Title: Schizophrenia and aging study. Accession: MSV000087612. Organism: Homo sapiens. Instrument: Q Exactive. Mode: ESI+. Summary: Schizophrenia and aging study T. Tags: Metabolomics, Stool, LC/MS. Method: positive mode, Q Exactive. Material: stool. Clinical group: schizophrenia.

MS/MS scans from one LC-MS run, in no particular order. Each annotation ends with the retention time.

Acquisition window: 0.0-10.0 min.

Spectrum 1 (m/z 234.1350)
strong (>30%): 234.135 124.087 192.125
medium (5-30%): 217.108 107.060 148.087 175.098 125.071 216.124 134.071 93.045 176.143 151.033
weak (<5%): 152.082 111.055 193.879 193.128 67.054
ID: The ion is C11H16N5O+. Elutes at 8.24 min.

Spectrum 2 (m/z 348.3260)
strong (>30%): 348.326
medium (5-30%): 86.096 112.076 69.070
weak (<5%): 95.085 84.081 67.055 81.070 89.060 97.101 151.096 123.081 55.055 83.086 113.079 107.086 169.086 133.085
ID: The ion is C23H42NO+. Class: Piperidines. Elutes at 7.49 min.

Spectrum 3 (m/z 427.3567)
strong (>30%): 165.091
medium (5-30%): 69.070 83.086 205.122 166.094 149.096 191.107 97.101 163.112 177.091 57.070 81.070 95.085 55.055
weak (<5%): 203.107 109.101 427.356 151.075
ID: The ion is C29H47O2+. Elutes at 6.90 min.

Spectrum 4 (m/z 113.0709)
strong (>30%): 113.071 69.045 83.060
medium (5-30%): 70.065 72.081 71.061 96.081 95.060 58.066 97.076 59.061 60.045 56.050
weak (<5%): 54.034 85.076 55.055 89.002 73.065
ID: The ion is C5H9N2O+. Elutes at 8.23 min.

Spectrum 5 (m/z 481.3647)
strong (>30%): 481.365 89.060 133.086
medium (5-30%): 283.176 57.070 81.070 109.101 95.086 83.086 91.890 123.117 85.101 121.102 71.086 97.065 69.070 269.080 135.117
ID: The ion is C30H50NaO3+. This ion alone may not settle the call. Elutes at 7.03 min.

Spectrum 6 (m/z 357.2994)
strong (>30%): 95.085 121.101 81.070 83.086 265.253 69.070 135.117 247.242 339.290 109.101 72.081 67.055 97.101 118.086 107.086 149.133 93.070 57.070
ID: Lipid MG 18:1 (C21H40O4, [M+H]+); chains and positions are not fixed. Elutes at 6.72 min.

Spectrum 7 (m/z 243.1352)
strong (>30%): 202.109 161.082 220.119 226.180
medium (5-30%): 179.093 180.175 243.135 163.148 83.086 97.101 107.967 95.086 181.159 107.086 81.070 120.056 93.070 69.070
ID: The ion is C12H15N6+. This ion alone may not settle the call. Elutes at 7.66 min.

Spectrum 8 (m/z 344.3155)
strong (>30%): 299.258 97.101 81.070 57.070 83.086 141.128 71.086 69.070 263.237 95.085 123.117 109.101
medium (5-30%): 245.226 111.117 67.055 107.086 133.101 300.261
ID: The ion is C20H42NO3+. Elutes at 7.07 min.

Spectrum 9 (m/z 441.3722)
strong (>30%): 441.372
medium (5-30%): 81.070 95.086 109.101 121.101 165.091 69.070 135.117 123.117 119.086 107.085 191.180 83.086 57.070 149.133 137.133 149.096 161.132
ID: [M+H]+ of C30H48O2. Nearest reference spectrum 11-oxo-alpha-amyrin, C1(O)CCC2(C)C(CCC3(C)C2C(=O)C=C2C4C(C)C(C)CCC4(C)CCC23C)C1(C)C; the fit is partial, so an isomer is as likely. Elutes at 7.38 min.

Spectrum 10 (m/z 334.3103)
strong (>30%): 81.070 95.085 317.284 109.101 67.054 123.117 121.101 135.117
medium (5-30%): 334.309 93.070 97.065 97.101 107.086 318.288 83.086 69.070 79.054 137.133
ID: The ion is C22H40NO+. Elutes at 6.92 min.

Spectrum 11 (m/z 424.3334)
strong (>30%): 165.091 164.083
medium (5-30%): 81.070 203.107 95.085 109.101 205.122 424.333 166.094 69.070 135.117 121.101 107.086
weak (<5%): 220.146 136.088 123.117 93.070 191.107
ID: Formula only (level 4): ion C29H44O2+; adduct uncertain. Elutes at 7.71 min.

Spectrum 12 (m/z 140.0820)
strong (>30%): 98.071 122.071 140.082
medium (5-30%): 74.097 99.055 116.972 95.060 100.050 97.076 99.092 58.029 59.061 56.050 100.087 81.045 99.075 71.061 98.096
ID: Likely formula C6H9N3O ([M+H]+, ion C6H10N3O+). Elutes at 7.19 min.

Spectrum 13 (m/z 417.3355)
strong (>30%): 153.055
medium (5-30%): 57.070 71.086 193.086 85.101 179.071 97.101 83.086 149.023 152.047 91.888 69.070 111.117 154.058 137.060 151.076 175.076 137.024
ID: The ion is C27H45O3+. Elutes at 8.10 min.

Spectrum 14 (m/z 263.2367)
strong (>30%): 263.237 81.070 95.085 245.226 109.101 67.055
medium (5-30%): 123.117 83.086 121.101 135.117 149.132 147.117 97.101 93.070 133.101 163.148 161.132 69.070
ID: The ion is C18H31O+. Elutes at 6.67 min.

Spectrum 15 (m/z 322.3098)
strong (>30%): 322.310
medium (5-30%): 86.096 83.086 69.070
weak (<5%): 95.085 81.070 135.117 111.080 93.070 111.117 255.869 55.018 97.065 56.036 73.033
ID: Ion formula probably C21H40NO+. Elutes at 7.46 min.

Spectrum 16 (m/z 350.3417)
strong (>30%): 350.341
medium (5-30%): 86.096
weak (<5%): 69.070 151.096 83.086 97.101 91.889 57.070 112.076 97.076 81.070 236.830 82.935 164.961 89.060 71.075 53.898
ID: The ion is C23H44NO+. Elutes at 7.86 min.

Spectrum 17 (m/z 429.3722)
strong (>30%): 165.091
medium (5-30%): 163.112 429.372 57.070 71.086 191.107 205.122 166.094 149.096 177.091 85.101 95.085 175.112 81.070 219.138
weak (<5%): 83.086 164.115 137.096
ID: The ion is C29H49O2+. Class: Prenol lipids. Elutes at 8.03 min.

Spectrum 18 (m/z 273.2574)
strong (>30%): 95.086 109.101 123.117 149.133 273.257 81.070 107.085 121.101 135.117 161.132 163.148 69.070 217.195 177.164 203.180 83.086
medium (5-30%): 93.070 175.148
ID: The ion is C20H33+. Elutes at 6.79 min.

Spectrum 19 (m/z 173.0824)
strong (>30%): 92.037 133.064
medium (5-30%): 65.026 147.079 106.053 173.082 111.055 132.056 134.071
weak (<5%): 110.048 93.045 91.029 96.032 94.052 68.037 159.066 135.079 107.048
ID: The ion is C9H9N4+. May be an in-source fragment. Elutes at 7.62 min.

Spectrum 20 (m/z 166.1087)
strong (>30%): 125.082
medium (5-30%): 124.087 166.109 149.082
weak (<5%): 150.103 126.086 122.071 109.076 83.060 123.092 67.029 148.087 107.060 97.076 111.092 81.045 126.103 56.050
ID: The ion is C7H12N5+. Elutes at 8.01 min.

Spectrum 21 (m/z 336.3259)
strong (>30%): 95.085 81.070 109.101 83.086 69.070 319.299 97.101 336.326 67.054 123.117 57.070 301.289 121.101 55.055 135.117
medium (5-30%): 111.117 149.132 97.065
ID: Likely formula C22H41NO ([M+H]+, ion C22H42NO+). Elutes at 7.23 min.

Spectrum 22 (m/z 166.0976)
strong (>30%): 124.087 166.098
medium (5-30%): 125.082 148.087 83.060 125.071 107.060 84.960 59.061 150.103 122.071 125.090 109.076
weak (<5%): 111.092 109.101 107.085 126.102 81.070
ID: Likely formula C8H11N3O ([M+H]+, ion C8H12N3O+). Elutes at 6.74 min.
Ranked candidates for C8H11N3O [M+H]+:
9% N-(2,5-dimethylpyrimidin-4-yl)acetamide, CC(=O)Nc1nc(C)ncc1C (in silico)
4% CC(=O)Nc1cnc(C)nc1C (in silico)
4% CC(=O)Nc1nc(C)cnc1C (in silico)
83% something else

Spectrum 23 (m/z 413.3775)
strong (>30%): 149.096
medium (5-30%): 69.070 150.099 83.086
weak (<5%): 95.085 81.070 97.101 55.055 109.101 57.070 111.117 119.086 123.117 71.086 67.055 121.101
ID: The ion is C29H49O+. Class: Prenol lipids. Elutes at 6.95 min.

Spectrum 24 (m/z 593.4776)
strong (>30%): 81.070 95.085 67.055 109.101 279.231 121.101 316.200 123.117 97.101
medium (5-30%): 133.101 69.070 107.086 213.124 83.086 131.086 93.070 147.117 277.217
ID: The ion is C36H65O6+. Elutes at 7.14 min.

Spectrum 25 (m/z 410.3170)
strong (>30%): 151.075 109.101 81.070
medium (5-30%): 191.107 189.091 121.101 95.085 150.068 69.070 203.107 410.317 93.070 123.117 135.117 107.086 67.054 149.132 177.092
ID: Formula only (level 4): ion C28H42O2+; adduct uncertain. Elutes at 7.57 min.

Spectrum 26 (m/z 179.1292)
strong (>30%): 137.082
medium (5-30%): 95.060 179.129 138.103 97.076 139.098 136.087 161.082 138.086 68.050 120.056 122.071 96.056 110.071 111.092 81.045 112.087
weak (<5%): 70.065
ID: The ion is C9H15N4+. Elutes at 7.62 min.

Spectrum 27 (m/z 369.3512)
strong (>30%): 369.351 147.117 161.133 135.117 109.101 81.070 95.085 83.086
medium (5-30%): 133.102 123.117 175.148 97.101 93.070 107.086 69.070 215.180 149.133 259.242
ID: The ion is C27H45+. Class: Steroids and steroid derivatives. Elutes at 7.68 min.

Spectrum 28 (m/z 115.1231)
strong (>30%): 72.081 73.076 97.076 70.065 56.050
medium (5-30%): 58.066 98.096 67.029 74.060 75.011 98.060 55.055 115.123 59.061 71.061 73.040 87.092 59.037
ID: Likely formula C6H14N2 ([M+H]+, ion C6H15N2+). Elutes at 7.70 min.
